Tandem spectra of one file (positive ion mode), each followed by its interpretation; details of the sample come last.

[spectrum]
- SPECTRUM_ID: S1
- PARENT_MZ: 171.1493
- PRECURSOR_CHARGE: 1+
55.0549; 102 = C4H7+
72.0450; 883 = C3H6NO+ loss of C6H13N
83.0861; 251 = C6H11+ loss of C3H8N2O
83.0912; 33
89.0715; 1000 = C3H9N2O+ loss of C6H10
171.1493; 852 = C9H19N2O+ precursor
Annotation: Ion C9H19N2O+, likely [M+H]+ of C9H18N2O; structure open. Retention time: 617 s.
Candidates for C9H18N2O [M+H]+, with the chance of each: 3-Cyclohexyl-1,1-dimethylurea, CN(C)C(=O)NC1CCCCC1, p=0.24; not listed, p=0.76

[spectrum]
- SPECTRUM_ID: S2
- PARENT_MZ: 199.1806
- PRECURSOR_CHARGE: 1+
50.0077; 29
55.0551; 38
72.0449; 73 = C3H6NO+
74.0971; 1000 = C4H12N+
83.0859; 65 = C6H11+
100.0762; 310 = C5H10NO+ loss of C6H13N
199.1806; 252 = C11H23N2O+ precursor
Annotation: Ion C11H23N2O+, likely [M+H]+ of C11H22N2O; structure open. Retention time: 619 s.
Candidates for C11H22N2O [M+H]+, with the chance of each: 3-cyclohexyl-1,1-diethylurea, CCN(CC)C(=O)NC1CCCCC1, p=0.20; not listed, p=0.80

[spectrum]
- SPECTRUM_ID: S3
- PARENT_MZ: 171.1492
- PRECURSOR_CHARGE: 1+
55.0549; 97 = C4H7+
61.9923; 26
72.0450; 958 = C3H6NO+ loss of C6H13N
83.0860; 252 = C6H11+ loss of C3H8N2O
89.0715; 1000 = C3H9N2O+ loss of C6H10
171.1494; 847 = C9H19N2O+ precursor
Annotation: Ion C9H19N2O+, likely [M+H]+ of C9H18N2O; structure open. Retention time: 622 s.
Candidates for C9H18N2O [M+H]+, with the chance of each: 3-Cyclohexyl-1,1-dimethylurea, CN(C)C(=O)NC1CCCCC1, p=0.24; not listed, p=0.76

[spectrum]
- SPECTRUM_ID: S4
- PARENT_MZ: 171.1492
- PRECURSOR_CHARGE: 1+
55.0548; 81 = C4H7+
56.9380; 25
72.0450; 941 = C3H6NO+ loss of C6H13N
83.0860; 290 = C6H11+ loss of C3H8N2O
89.0714; 1000 = C3H9N2O+ loss of C6H10
171.1492; 903 = C9H19N2O+ precursor
Annotation: Ion C9H19N2O+, likely [M+H]+ of C9H18N2O; structure open. Retention time: 628 s.
Candidates for C9H18N2O [M+H]+, with the chance of each: 3-Cyclohexyl-1,1-dimethylurea, CN(C)C(=O)NC1CCCCC1, p=0.24; not listed, p=0.76

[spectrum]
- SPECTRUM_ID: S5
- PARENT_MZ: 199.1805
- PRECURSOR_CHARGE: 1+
72.0450; 77 = C3H6NO+
74.0971; 1000 = C4H12N+
83.0860; 93 = C6H11+
100.0761; 264 = C5H10NO+ loss of C6H13N
129.0700; 37
133.9740; 30
171.1182; 28
199.1803; 260 = C11H23N2O+ precursor
Annotation: Ion C11H23N2O+, likely [M+H]+ of C11H22N2O; structure open. Likely class: Organic carbonic acids and derivatives. Retention time: 628 s.
Candidates for C11H22N2O [M+H]+, with the chance of each: 3-cyclohexyl-1,1-diethylurea, CCN(CC)C(=O)NC1CCCCC1, p=0.20; not listed, p=0.80

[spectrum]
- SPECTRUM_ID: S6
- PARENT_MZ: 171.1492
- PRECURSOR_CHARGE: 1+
55.0549; 106 = C4H7+
62.9820; 33
72.0450; 927 = C3H6NO+ loss of C6H13N
83.0861; 232 = C6H11+ loss of C3H8N2O
89.0715; 1000 = C3H9N2O+ loss of C6H10
139.1059; 30
140.0781; 31
171.1491; 918 = C9H19N2O+ precursor
Annotation: Ion C9H19N2O+, likely [M+H]+ of C9H18N2O; structure open. Retention time: 633 s.
Candidates for C9H18N2O [M+H]+, with the chance of each: 3-Cyclohexyl-1,1-dimethylurea, CN(C)C(=O)NC1CCCCC1, p=0.24; not listed, p=0.76

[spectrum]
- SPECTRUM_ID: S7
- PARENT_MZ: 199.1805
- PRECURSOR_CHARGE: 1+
69.0705; 46 = C5H9+
72.0451; 43 = C3H6NO+
74.0970; 1000 = C4H12N+
83.0863; 53 = C6H11+
87.1019; 34
100.0760; 293 = C5H10NO+ loss of C6H13N
117.1020; 29
199.1806; 264 = C11H23N2O+ precursor
Annotation: Ion C11H23N2O+, likely [M+H]+ of C11H22N2O; structure open. Likely class: Organic carbonic acids and derivatives. Retention time: 635 s.
Candidates for C11H22N2O [M+H]+, with the chance of each: 3-cyclohexyl-1,1-diethylurea, CCN(CC)C(=O)NC1CCCCC1, p=0.20; not listed, p=0.80

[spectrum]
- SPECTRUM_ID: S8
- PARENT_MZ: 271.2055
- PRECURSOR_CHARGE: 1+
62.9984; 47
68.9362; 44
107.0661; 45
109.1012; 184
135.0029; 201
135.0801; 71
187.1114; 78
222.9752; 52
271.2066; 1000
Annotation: Unknown. Retention time: 637 s.

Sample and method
MS platform: Q Exactive HF
Run details: run type: blank
Study: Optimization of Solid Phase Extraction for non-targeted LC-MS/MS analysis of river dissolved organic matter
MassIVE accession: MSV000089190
